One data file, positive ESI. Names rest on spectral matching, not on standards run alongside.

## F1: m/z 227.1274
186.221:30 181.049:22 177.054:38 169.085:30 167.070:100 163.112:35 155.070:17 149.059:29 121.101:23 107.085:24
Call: Likely formula C12H18O4 ([M+H]+, ion C12H19O4+). Estimated probability 0.98. RT = 9.4 min.
Assigned peaks: m/z 107.085 C8H11+; m/z 121.101 C9H13+; m/z 149.059 C9H9O2+ loss of C3H10O2; m/z 155.070 C8H11O3+ loss of C4H8O; m/z 163.112 C11H15O+ loss of CH2O2 + H2O; m/z 167.070 C9H11O3+ loss of C3H8O; m/z 169.085 C9H13O3+ loss of C3H6O

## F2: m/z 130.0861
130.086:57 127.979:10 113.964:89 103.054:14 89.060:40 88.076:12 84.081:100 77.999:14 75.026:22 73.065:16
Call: The ion is C6H12NO2+. Estimated probability 0.99. RT = 9.4 min.
Assigned peaks: m/z 73.065 C4H9O+ loss of C2H3NO; m/z 84.081 C5H10N+ loss of CH2O2; m/z 88.076 C4H10NO+ loss of C2H2O; m/z 89.060 C4H9O2+ loss of C2H3N; m/z 130.086 precursor

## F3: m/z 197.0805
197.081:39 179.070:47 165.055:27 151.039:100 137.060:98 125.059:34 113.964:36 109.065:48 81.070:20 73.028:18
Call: Likely formula C10H12O4 ([M+H]+, ion C10H13O4+). Estimated probability 0.75. RT = 9.6 min.
Assigned peaks: m/z 73.028 C3H5O2+; m/z 81.070 C6H9+; m/z 109.065 C7H9O+ loss of C3H4O3; m/z 125.059 C7H9O2+ loss of C3H4O2; m/z 137.060 C8H9O2+ loss of C2H4O2; m/z 151.039 C8H7O3+ loss of C2H6O; m/z 165.055 C9H9O3+ loss of CH4O; m/z 179.070 C10H11O3+ loss of H2O; m/z 197.081 precursor

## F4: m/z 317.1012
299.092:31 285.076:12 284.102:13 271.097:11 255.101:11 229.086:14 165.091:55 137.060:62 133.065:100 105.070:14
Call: The ion is C17H17O6+. Estimated probability 0.98. RT = 9.6 min.
Assigned peaks: m/z 105.070 C8H9+; m/z 133.065 C9H9O+; m/z 137.060 C8H9O2+; m/z 165.091 C10H13O2+; m/z 229.086 C14H13O3+ loss of C3H4O3; m/z 255.101 C16H15O3+ loss of CH2O3; m/z 271.097 C16H15O4+ loss of CH2O2; m/z 285.076 C16H13O5+ loss of CH4O; m/z 299.092 C17H15O5+ loss of H2O

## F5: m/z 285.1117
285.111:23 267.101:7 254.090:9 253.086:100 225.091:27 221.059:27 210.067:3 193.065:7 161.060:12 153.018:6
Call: The ion is C17H17O4+. Possibly formed in the source. Estimated probability 1.00. RT = 9.5 min.
Assigned peaks: m/z 153.018 C7H5O4+; m/z 161.060 C10H9O2+; m/z 193.065 C14H9O+ loss of C3H8O3; m/z 221.059 C15H9O2+ loss of C2H8O2; m/z 225.091 C15H13O2+ loss of C2H4O2; m/z 253.086 C16H13O3+ loss of CH4O; m/z 267.101 C17H15O3+ loss of H2O; m/z 285.111 precursor

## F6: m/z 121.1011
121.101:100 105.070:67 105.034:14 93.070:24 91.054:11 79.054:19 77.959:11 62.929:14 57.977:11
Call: The ion is C9H13+. Estimated probability 1.00. RT = 9.6 min.
Assigned peaks: m/z 79.054 C6H7+ loss of C3H6; m/z 91.054 C7H7+ loss of C2H6; m/z 93.070 C7H9+ loss of C2H4; m/z 105.070 C8H9+ loss of CH4; m/z 121.101 precursor

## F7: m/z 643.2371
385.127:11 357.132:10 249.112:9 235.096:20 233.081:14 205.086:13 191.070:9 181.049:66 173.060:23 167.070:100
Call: Likely formula C33H38O13 ([M+H]+, ion C33H39O13+). Class: Furanoid lignans. Estimated probability 0.71. RT = 9.6 min.
Assigned peaks: m/z 167.070 C9H11O3+; m/z 173.060 C11H9O2+; m/z 181.049 C9H9O4+; m/z 191.070 C11H11O3+; m/z 205.086 C12H13O3+; m/z 233.081 C13H13O4+; m/z 235.096 C13H15O4+; m/z 249.112 C14H17O4+; m/z 357.132 C20H21O6+; m/z 385.127 C21H21O7+

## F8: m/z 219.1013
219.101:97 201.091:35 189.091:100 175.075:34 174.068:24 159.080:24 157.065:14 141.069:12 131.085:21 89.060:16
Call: The ion is C13H15O3+. Estimated probability 1.00. RT = 9.6 min.
Assigned peaks: m/z 131.085 C10H11+ loss of C3H4O3; m/z 141.069 C11H9+ loss of C2H6O3; m/z 157.065 C11H9O+ loss of C2H6O2; m/z 159.080 C11H11O+ loss of C2H4O2; m/z 174.068 C11H10O2+•; m/z 175.075 C11H11O2+ loss of C2H4O; m/z 189.091 C12H13O2+ loss of CH2O; m/z 201.091 C13H13O2+ loss of H2O; m/z 219.101 precursor

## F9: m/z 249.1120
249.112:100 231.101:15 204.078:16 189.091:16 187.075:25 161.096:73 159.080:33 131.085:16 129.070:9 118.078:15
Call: The ion is C14H17O4+. Estimated probability 1.00. RT = 9.5 min.
Assigned peaks: m/z 118.078 C9H10+•; m/z 129.070 C10H9+; m/z 131.085 C10H11+; m/z 159.080 C11H11O+ loss of C3H6O3; m/z 161.096 C11H13O+ loss of C3H4O3; m/z 187.075 C12H11O2+ loss of C2H6O2; m/z 189.091 C12H13O2+ loss of C2H4O2; m/z 204.078 C12H12O3+•; m/z 231.101 C14H15O3+ loss of H2O; m/z 249.112 precursor

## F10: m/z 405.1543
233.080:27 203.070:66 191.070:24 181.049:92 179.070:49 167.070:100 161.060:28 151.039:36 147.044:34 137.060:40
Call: Likely formula C21H24O8 ([M+H]+, ion C21H25O8+). Estimated probability 0.75. RT = 9.5 min.
Assigned peaks: m/z 137.060 C8H9O2+; m/z 147.044 C9H7O2+; m/z 151.039 C8H7O3+; m/z 161.060 C10H9O2+; m/z 167.070 C9H11O3+; m/z 179.070 C10H11O3+; m/z 181.049 C9H9O4+; m/z 191.070 C11H11O3+; m/z 203.070 C12H11O3+; m/z 233.080 C13H13O4+
Candidates for C21H24O8 [M+H]+, with the chance of each: 0.10 COc1cc(C=CCO)ccc1OC(CO)C(=O)c1cc(OC)c(O)c(OC)c1 (in silico); 0.07 Nitidanin, COc1cc(C2Oc3cc(C=CCO)cc(OC)c3OC2CO)cc(OC)c1O; 0.05 COc1cc(O)cc(C2OCC3(O)C(c4cc(OC)c(O)c(OC)c4)OCC23)c1; 0.78 not listed

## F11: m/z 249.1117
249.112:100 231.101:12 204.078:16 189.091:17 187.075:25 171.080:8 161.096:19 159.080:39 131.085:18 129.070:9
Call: The ion is C14H17O4+. Estimated probability 1.00. RT = 9.6 min.
Assigned peaks: m/z 129.070 C10H9+; m/z 131.085 C10H11+; m/z 159.080 C11H11O+ loss of C3H6O3; m/z 161.096 C11H13O+ loss of C3H4O3; m/z 171.080 C12H11O+ loss of C2H6O3; m/z 187.075 C12H11O2+ loss of C2H6O2; m/z 189.091 C12H13O2+ loss of C2H4O2; m/z 204.078 C12H12O3+•; m/z 231.101 C14H15O3+ loss of H2O; m/z 249.112 precursor

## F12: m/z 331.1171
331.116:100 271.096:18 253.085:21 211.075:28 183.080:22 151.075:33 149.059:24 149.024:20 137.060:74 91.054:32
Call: Likely formula C18H18O6 ([M+H]+, ion C18H19O6+). Estimated probability 0.72. RT = 9.5 min.
Assigned peaks: m/z 91.054 C7H7+; m/z 137.060 C8H9O2+; m/z 149.024 C8H5O3+; m/z 149.059 C9H9O2+; m/z 151.075 C9H11O2+; m/z 183.080 C13H11O+; m/z 211.075 C14H11O2+; m/z 253.085 C16H13O3+ loss of C2H6O3; m/z 271.096 C16H15O4+ loss of C2H4O2; m/z 331.116 precursor

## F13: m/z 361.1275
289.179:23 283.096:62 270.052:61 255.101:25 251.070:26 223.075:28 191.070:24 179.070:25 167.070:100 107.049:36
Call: Likely formula C19H20O7 ([M+H]+, ion C19H21O7+). Estimated probability 0.80. RT = 9.6 min.
Assigned peaks: m/z 107.049 C7H7O+; m/z 167.070 C9H11O3+; m/z 179.070 C10H11O3+; m/z 191.070 C11H11O3+; m/z 223.075 C15H11O2+; m/z 251.070 C16H11O3+; m/z 255.101 C16H15O3+; m/z 270.052 C15H10O5+•; m/z 283.096 C17H15O4+ loss of C2H6O3

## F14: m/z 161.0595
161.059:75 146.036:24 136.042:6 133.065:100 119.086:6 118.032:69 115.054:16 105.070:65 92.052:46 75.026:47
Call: The ion is C10H9O2+. Possibly formed in the source. Estimated probability 1.00. RT = 9.5 min.
Assigned peaks: m/z 105.070 C8H9+ loss of C2O2; m/z 115.054 C9H7+ loss of CH2O2; m/z 133.065 C9H9O+ loss of CO; m/z 146.036 C9H6O2+•; m/z 161.059 precursor

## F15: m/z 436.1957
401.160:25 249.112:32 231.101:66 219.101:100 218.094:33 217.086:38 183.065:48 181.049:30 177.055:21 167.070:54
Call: Likely formula C22H26O8 ([M+NH4]+, ion C22H30NO8+). Estimated probability 0.99. RT = 9.6 min.
Assigned peaks: m/z 167.070 C9H11O3+; m/z 177.055 C10H9O3+; m/z 181.049 C9H9O4+; m/z 183.065 C9H11O4+; m/z 217.086 C13H13O3+; m/z 218.094 C13H14O3+•; m/z 219.101 C13H15O3+; m/z 231.101 C14H15O3+; m/z 249.112 C14H17O4+; m/z 401.160 C22H25O7+ loss of H2O + NH3

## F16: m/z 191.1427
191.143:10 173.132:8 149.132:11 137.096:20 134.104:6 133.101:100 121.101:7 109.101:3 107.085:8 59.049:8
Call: The ion is C13H19O+. Estimated probability 1.00. RT = 9.6 min.
Assigned peaks: m/z 59.049 C3H7O+; m/z 107.085 C8H11+ loss of C5H8O; m/z 121.101 C9H13+ loss of C4H6O; m/z 133.101 C10H13+ loss of C3H6O; m/z 137.096 C9H13O+ loss of C4H6; m/z 149.132 C11H17+ loss of C2H2O; m/z 173.132 C13H17+ loss of H2O; m/z 191.143 precursor

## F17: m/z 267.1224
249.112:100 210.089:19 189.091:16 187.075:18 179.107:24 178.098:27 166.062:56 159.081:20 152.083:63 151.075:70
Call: Likely formula C14H18O5 ([M+H]+, ion C14H19O5+). Estimated probability 0.86. RT = 9.6 min.
Assigned peaks: m/z 151.075 C9H11O2+; m/z 152.083 C9H12O2+•; m/z 159.081 C11H11O+; m/z 166.062 C9H10O3+•; m/z 178.098 C11H14O2+•; m/z 179.107 C11H15O2+ loss of C3H4O3; m/z 187.075 C12H11O2+ loss of C2H8O3; m/z 189.091 C12H13O2+ loss of C2H6O3; m/z 210.089 C11H14O4+•; m/z 249.112 C14H17O4+ loss of H2O

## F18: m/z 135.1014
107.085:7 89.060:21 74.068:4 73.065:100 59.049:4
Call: The ion is C6H15O3+. Class: Organooxygen compounds. Estimated probability 1.00. RT = 9.6 min.
Assigned peaks: m/z 73.065 C4H9O+ loss of C2H6O2; m/z 89.060 C4H9O2+ loss of C2H6O

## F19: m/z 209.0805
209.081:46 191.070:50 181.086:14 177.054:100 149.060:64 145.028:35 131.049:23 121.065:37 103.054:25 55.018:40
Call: Level 2: Sinapaldehyde | C11H12O4 | [M+H]+ | COc1cc(C=CC=O)cc(OC)c1O. Belongs to Benzenoids / Phenols. RT = 9.4 min.
Assigned peaks: m/z 55.018 C3H3O+; m/z 103.054 C8H7+; m/z 121.065 C8H9O+ loss of C3H4O3; m/z 131.049 C9H7O+ loss of C2H6O3; m/z 145.028 C9H5O2+ loss of C2H8O2; m/z 149.060 C9H9O2+ loss of C2H4O2; m/z 177.054 C10H9O3+ feruloyl acylium; m/z 191.070 C11H11O3+ loss of H2O; m/z 209.081 precursor

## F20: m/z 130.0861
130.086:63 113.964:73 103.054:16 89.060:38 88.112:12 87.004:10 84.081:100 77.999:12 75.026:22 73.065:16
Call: The ion is C6H12NO2+. Estimated probability 0.99. RT = 9.6 min.
Assigned peaks: m/z 73.065 C4H9O+ loss of C2H3NO; m/z 84.081 C5H10N+ loss of CH2O2; m/z 89.060 C4H9O2+ loss of C2H3N; m/z 130.086 precursor

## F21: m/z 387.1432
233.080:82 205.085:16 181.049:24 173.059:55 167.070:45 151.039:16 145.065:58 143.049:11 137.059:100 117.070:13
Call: The ion is C21H23O7+. Estimated probability 1.00. RT = 9.4 min.
Assigned peaks: m/z 117.070 C9H9+; m/z 137.059 C8H9O2+; m/z 143.049 C10H7O+; m/z 145.065 C10H9O+; m/z 151.039 C8H7O3+; m/z 167.070 C9H11O3+; m/z 173.059 C11H9O2+; m/z 181.049 C9H9O4+; m/z 205.085 C12H13O3+; m/z 233.080 C13H13O4+

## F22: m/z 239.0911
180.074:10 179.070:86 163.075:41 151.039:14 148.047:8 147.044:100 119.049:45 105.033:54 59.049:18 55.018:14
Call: The ion is C12H15O5+. This ion alone may not settle the call. Estimated probability 0.96. RT = 9.5 min.
Assigned peaks: m/z 55.018 C3H3O+; m/z 59.049 C3H7O+; m/z 105.033 C7H5O+; m/z 119.049 C8H7O+; m/z 147.044 C9H7O2+ loss of C3H8O3; m/z 151.039 C8H7O3+ loss of C4H8O2; m/z 163.075 C10H11O2+ loss of C2H4O3; m/z 179.070 C10H11O3+ loss of C2H4O2

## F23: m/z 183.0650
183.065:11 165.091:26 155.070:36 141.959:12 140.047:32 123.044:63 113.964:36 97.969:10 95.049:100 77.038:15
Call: Likely formula C9H10O4 ([M+H]+, ion C9H11O4+). Estimated probability 0.98. RT = 9.5 min.
Assigned peaks: m/z 77.038 C6H5+; m/z 95.049 C6H7O+ loss of C3H4O3; m/z 123.044 C7H7O2+ loss of C2H4O2; m/z 140.047 C7H8O3+•; m/z 155.070 C8H11O3+ loss of CO; m/z 183.065 precursor
Candidates for C9H10O4 [M+H]+, with the chance of each: 0.19 Syringaldehyde, COc1cc(C=O)cc(OC)c1O; 0.81 not listed

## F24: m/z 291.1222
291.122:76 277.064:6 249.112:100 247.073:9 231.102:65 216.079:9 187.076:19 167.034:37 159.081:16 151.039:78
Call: Tentative composition C16H19O5+. Estimated probability 0.81. RT = 9.4 min.
Assigned peaks: m/z 151.039 C8H7O3+; m/z 159.081 C11H11O+; m/z 167.034 C8H7O4+; m/z 187.076 C12H11O2+; m/z 231.102 C14H15O3+ loss of C2H4O2; m/z 249.112 C14H17O4+ loss of C2H2O; m/z 291.122 precursor

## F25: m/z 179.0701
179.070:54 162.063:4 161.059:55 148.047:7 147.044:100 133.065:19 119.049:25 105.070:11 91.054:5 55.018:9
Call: Putatively Coniferyl aldehyde (C10H10O3, [M+H]+): COc1cc(C=CC=O)ccc1O Regioisomers cannot be ruled out by MS2. Possibly an in-source product of F22. RT = 9.5 min.
Assigned peaks: m/z 55.018 C3H3O+; m/z 91.054 C7H7+ benzyl/tropylium; m/z 105.070 C8H9+ loss of C2H2O3; m/z 119.049 C8H7O+ loss of C2H4O2; m/z 133.065 C9H9O+ loss of CH2O2; m/z 147.044 C9H7O2+ coumaroyl acylium; m/z 161.059 C10H9O2+ loss of H2O; m/z 179.070 precursor

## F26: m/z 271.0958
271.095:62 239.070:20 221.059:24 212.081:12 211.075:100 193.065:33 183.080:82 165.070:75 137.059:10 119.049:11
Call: The ion is C16H15O4+. Class: Stilbenes. Estimated probability 1.00. RT = 9.4 min.
Assigned peaks: m/z 119.049 C8H7O+; m/z 137.059 C8H9O2+; m/z 165.070 C13H9+; m/z 183.080 C13H11O+ loss of C3H4O3; m/z 193.065 C14H9O+ loss of C2H6O3; m/z 211.075 C14H11O2+ loss of C2H4O2; m/z 221.059 C15H9O2+ loss of CH6O2; m/z 239.070 C15H11O3+ loss of CH4O; m/z 271.095 precursor

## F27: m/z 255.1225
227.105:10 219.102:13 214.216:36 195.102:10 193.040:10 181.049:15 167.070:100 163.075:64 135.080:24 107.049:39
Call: Likely formula C13H18O5 ([M+H]+, ion C13H19O5+). Estimated probability 0.92. RT = 9.6 min.
Assigned peaks: m/z 107.049 C7H7O+; m/z 135.080 C9H11O+; m/z 163.075 C10H11O2+ loss of C3H8O3; m/z 167.070 C9H11O3+ loss of C4H8O2; m/z 181.049 C9H9O4+ loss of C4H10O; m/z 195.102 C11H15O3+ loss of C2H4O2; m/z 219.102 C13H15O3+ loss of 2 H2O
Candidates for C13H18O5 [M+H]+, with the chance of each: 0.19 COc1cc(CCCOC(C)=O)cc(OC)c1O (in silico); 0.81 not listed

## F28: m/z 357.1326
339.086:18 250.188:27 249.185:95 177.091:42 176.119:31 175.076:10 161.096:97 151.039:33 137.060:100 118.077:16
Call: The ion is C20H21O6+. Estimated probability 0.94. RT = 9.4 min.
Assigned peaks: m/z 118.077 C9H10+•; m/z 137.060 C8H9O2+; m/z 151.039 C8H7O3+; m/z 161.096 C11H13O+; m/z 175.076 C11H11O2+; m/z 176.119 C12H16O+•; m/z 177.091 C11H13O2+
Candidates, with the chance of each: 0.08 Pluviatilol, COc1cc(C2OCC3C(c4ccc5c(c4)OCO5)OCC23)ccc1O as [M+H]+; 0.04 6-hydroxypinoresinol, COc1cc(C2OCC3C2COC3(O)c2ccc(O)c(OC)c2)ccc1O as [M+H-H2O]+; 0.04 Balanophonin, COc1cc(C2Oc3c(OC)cc(C=CC=O)cc3C2CO)ccc1O as [M+H]+; 0.84 not listed

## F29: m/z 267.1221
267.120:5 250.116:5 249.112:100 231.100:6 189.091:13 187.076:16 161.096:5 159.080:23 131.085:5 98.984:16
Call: Likely formula C14H18O5 ([M+H]+, ion C14H19O5+). Estimated probability 0.94. RT = 9.4 min.
Assigned peaks: m/z 131.085 C10H11+; m/z 159.080 C11H11O+; m/z 161.096 C11H13O+; m/z 187.076 C12H11O2+ loss of C2H8O3; m/z 189.091 C12H13O2+ loss of C2H6O3; m/z 231.100 C14H15O3+ loss of 2 H2O; m/z 249.112 C14H17O4+ loss of H2O; m/z 267.120 precursor

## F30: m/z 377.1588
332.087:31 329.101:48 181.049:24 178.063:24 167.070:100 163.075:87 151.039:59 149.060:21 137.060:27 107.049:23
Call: The ion is C20H25O7+. Estimated probability 1.00. RT = 9.5 min.
Assigned peaks: m/z 107.049 C7H7O+; m/z 137.060 C8H9O2+; m/z 149.060 C9H9O2+; m/z 151.039 C8H7O3+; m/z 163.075 C10H11O2+; m/z 167.070 C9H11O3+; m/z 178.063 C10H10O3+•; m/z 181.049 C9H9O4+; m/z 329.101 C18H17O6+ loss of C2H8O

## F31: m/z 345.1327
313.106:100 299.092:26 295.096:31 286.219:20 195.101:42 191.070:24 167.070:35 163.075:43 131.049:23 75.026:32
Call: The ion is C19H21O6+. Estimated probability 0.95. RT = 9.6 min.
Assigned peaks: m/z 131.049 C9H7O+; m/z 163.075 C10H11O2+; m/z 167.070 C9H11O3+; m/z 191.070 C11H11O3+; m/z 195.101 C11H15O3+; m/z 295.096 C18H15O4+ loss of CH6O2; m/z 299.092 C17H15O5+ loss of C2H6O; m/z 313.106 C18H17O5+ loss of CH4O
Candidates, with the chance of each: 0.19 COc1cc(C2Oc3c(OC)cc(C=O)cc3C2C)cc(O)c1OC as [M+H]+; 0.03 COc1cc(C=O)ccc1OC(C)C(O)c1cc(O)c(OC)c(OC)c1 as [M+H-H2O]+; 0.78 not listed

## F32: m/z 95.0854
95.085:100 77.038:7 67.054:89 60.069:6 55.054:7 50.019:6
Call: The ion is C7H11+. Estimated probability 0.99. RT = 9.7 min.
Assigned peaks: m/z 55.054 C4H7+ loss of C3H4; m/z 67.054 C5H7+ loss of C2H4; m/z 95.085 precursor

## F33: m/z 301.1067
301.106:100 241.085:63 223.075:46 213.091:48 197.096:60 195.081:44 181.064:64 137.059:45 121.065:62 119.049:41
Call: Likely formula C17H16O5 ([M+H]+, ion C17H17O5+). Class: Stilbenes. Estimated probability 0.82. RT = 9.6 min.
Assigned peaks: m/z 119.049 C8H7O+; m/z 121.065 C8H9O+; m/z 137.059 C8H9O2+; m/z 181.064 C13H9O+; m/z 195.081 C14H11O+; m/z 197.096 C14H13O+; m/z 213.091 C14H13O2+ loss of C3H4O3; m/z 223.075 C15H11O2+ loss of C2H6O3; m/z 241.085 C15H13O3+ loss of C2H4O2; m/z 301.106 precursor

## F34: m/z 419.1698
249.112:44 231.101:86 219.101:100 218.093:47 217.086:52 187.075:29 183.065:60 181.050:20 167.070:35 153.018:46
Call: Likely formula C22H26O8 ([M+H]+, ion C22H27O8+). Estimated probability 0.91. RT = 9.5 min.
Assigned peaks: m/z 153.018 C7H5O4+; m/z 167.070 C9H11O3+; m/z 181.050 C9H9O4+; m/z 183.065 C9H11O4+; m/z 187.075 C12H11O2+; m/z 217.086 C13H13O3+; m/z 218.093 C13H14O3+•; m/z 219.101 C13H15O3+; m/z 231.101 C14H15O3+; m/z 249.112 C14H17O4+
Candidates for C22H26O8 [M+H]+, with the chance of each: 0.30 syringaresinol, COc1cc(C2OCC3C(c4cc(OC)c(O)c(OC)c4)OCC23)cc(OC)c1O; 0.08 COc1cc2c(c(OC)c1O)C1c3c(cc(OC)c(O)c3OC)OCC(C2)C1CO; 0.04 COc1cc2c(c(OC)c1O)OCC1Cc3cc(OC)c(O)c(OC)c3C2C1CO; 0.58 not listed

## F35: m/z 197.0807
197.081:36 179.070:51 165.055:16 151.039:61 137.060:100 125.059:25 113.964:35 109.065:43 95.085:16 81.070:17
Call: The ion is C10H13O4+. Possibly formed in the source. Estimated probability 1.00. RT = 9.5 min.
Assigned peaks: m/z 81.070 C6H9+; m/z 95.085 C7H11+; m/z 109.065 C7H9O+ loss of C3H4O3; m/z 125.059 C7H9O2+ loss of C3H4O2; m/z 137.060 C8H9O2+ loss of C2H4O2; m/z 151.039 C8H7O3+ loss of C2H6O; m/z 165.055 C9H9O3+ loss of CH4O; m/z 179.070 C10H11O3+ loss of H2O; m/z 197.081 precursor

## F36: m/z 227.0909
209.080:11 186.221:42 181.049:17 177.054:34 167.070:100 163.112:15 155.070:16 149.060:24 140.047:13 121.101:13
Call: Likely formula C11H14O5 ([M+H]+, ion C11H15O5+). Estimated probability 0.96. RT = 9.5 min.
Assigned peaks: m/z 121.101 C9H13+; m/z 140.047 C7H8O3+•; m/z 149.060 C9H9O2+ loss of C2H6O3; m/z 155.070 C8H11O3+ loss of C3H4O2; m/z 167.070 C9H11O3+ loss of C2H4O2; m/z 177.054 C10H9O3+ loss of CH6O2; m/z 181.049 C9H9O4+ loss of C2H6O; m/z 209.080 C11H13O4+ loss of H2O

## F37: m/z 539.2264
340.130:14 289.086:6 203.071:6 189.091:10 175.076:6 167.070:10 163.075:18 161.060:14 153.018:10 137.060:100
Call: The ion is C30H35O9+. Estimated probability 0.99. RT = 9.4 min.
Assigned peaks: m/z 137.060 C8H9O2+; m/z 153.018 C7H5O4+; m/z 161.060 C10H9O2+; m/z 163.075 C10H11O2+; m/z 167.070 C9H11O3+; m/z 175.076 C11H11O2+; m/z 189.091 C12H13O2+; m/z 289.086 C19H13O3+; m/z 340.130 C20H20O5+•

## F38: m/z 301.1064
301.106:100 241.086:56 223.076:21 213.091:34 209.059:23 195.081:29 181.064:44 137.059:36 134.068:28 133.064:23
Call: Likely formula C17H16O5 ([M+H]+, ion C17H17O5+). Estimated probability 0.92. RT = 9.4 min.
Assigned peaks: m/z 133.064 C9H9O+; m/z 137.059 C8H9O2+; m/z 181.064 C13H9O+; m/z 195.081 C14H11O+; m/z 209.059 C14H9O2+ loss of C3H8O3; m/z 213.091 C14H13O2+ loss of C3H4O3; m/z 223.076 C15H11O2+ loss of C2H6O3; m/z 241.086 C15H13O3+ loss of C2H4O2; m/z 301.106 precursor

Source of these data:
Listed for the study as a whole: Aspergillaceae sp., Meruliaceae sp.
Instrument: Q Exactive Plus
Extract: 50/50 methanol/water
Material: unwetted wood shavings
Study: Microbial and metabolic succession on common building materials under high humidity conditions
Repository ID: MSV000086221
